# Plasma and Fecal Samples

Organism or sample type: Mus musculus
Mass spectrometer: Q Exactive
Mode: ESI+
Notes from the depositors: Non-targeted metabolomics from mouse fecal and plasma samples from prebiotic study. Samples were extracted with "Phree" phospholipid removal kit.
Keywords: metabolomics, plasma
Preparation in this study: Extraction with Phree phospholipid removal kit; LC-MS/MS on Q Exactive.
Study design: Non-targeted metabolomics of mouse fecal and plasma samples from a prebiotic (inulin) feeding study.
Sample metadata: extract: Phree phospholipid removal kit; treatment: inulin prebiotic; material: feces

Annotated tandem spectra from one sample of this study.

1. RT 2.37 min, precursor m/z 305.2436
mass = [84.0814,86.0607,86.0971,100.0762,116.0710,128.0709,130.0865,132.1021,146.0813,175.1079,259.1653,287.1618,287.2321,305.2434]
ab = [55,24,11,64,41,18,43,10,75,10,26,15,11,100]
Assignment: Ion formula C15H33N2O4+; adduct and structure open. Estimated probability 0.92.
Chance of each structure for C15H32N2O4 [M+H]+: 2-amino-6-(1,4-dihydroxynonan-3-ylamino)hexanoic acid, CCCCCC(O)C(CCO)NCCCCC(N)C(=O)O (0.22); something else (0.78)

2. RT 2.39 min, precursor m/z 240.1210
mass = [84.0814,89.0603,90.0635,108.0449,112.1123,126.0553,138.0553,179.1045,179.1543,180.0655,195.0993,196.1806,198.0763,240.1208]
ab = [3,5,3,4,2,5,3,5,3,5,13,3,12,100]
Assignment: Ion formula C10H19NNaO4+; adduct and structure open. This ion alone may not settle the call. Estimated probability 0.93.

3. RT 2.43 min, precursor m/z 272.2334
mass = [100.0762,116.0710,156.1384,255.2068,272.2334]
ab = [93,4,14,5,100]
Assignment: Fragment formulas: 255.2068 C14H27N2O2+, 156.1384 C9H18NO+, 116.0710 C5H10NO2+, 100.0762 C5H10NO+. Ion C14H30N3O2+, likely [M+H]+ of C14H29N3O2; structure open. Estimated probability 0.79.
Chance of each structure for C14H29N3O2 [M+H]+: CCCCC(=O)NCCCCNCCCNC(C)=O (in silico) (0.17); CCC(C)C(=O)NCCCCNCCCNC(C)=O (in silico) (0.03); something else (0.80)

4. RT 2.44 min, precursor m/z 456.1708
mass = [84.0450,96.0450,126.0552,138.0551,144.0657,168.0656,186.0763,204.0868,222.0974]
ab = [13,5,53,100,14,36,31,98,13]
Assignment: Peaks explained: 204.0868 C8H14NO5+, 138.0551 C7H8NO2+. Ion formula C17H30NO13+; adduct and structure open. Estimated probability 1.00.

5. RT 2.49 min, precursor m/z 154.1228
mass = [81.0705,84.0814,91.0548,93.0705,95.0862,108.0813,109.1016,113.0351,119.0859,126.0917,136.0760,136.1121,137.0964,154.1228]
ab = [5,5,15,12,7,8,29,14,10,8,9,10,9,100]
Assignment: Ion formula C9H16NO+; adduct and structure open. Estimated probability 1.00.
Chance of each structure for C9H17NO2 [M+H-H2O]+: gabapentin, NCC1(CC(=O)O)CCCCC1 (0.18); 2-aminonon-5-enoic acid, CCCC=CCCC(N)C(=O)O (0.03); something else (0.79)

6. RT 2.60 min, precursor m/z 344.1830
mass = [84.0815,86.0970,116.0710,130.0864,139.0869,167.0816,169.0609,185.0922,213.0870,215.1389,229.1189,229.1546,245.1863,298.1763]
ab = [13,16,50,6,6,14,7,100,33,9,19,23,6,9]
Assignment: Fragment formulas: 229.1546 C11H21N2O3+, 229.1189 C10H17N2O4+, 213.0870 C9H13N2O4+, 185.0922 C8H13N2O3+, 116.0710 C5H10NO2+, 86.0970 C5H12N+. Ion C15H26N3O6+, likely [M+H]+ of C15H25N3O6; structure open. Estimated probability 0.91.

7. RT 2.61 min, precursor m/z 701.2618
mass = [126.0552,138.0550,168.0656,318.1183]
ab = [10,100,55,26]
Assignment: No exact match. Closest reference: 6'-SLN, CC(=O)NC1C(O)OC(CO)C(OC2OC(COC3(C(=O)O)CC(O)C(NC(C)=O)C(C(O)C(O)CO)O3)C(O)C(O)C2O)C1O ([M+H-H2O]+ 657.2349), shifted by +44.0262 (+C2H4O). 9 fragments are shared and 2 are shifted. That gives C27H45N2O19+. The scaffold is a hypothesis.

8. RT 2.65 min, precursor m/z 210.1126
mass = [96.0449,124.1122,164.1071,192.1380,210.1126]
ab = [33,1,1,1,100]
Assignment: Main product ions: 164.1071 C10H14NO+, 124.1122 C8H14N+, 96.0449 C5H6NO+. Ion C11H16NO3+, likely [M+H]+ of C11H15NO3; structure open. Estimated probability 0.73.
Chance of each structure for C11H15NO3 [M+H]+: CCC(C)C(C(=O)O)n1ccccc1=O (in silico) (0.05); 4-methyl-2-(2-oxo-1-pyridinyl)pentanoic acid, CC(C)CC(C(=O)O)n1ccccc1=O (0.05); something else (0.90)

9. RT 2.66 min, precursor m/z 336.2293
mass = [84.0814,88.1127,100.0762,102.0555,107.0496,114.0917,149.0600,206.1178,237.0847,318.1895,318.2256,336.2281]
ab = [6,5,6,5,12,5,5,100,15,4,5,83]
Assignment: Ion C18H30N3O3+, likely [M+H]+ of C18H29N3O3; structure open. Class: Phenols. Estimated probability 0.94.
Chance of each structure for C18H29N3O3 [M+H]+: CC(=O)NCCCCNCCCNC(=O)CCc1ccc(O)cc1 (in silico) (0.22); something else (0.78)

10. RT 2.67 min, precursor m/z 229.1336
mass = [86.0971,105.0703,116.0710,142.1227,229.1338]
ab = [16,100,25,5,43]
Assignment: Tentative composition C14H17N2O+. Estimated probability 0.53.

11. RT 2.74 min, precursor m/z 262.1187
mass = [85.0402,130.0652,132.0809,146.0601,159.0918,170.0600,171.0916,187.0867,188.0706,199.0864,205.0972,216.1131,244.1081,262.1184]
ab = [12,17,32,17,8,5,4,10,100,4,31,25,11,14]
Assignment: Ion formula C13H16N3O3+; adduct and structure open. Estimated probability 1.00.

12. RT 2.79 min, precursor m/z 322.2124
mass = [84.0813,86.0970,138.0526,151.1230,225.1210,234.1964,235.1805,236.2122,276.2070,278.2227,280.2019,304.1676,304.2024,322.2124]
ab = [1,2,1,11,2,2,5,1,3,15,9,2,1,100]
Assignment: Assigned ions: 280.2019 C15H26N3O2+, 278.2227 C16H28N3O+, 235.1805 C14H23N2O+, 151.1230 C9H15N2+. Tentative composition C17H28N3O3+. Estimated probability 0.77.
Chance of each structure for C17H27N3O3 [M+H]+: CC(=O)NC(CCCCNCCCCc1cccnc1)C(=O)O (in silico) (0.16); something else (0.84)
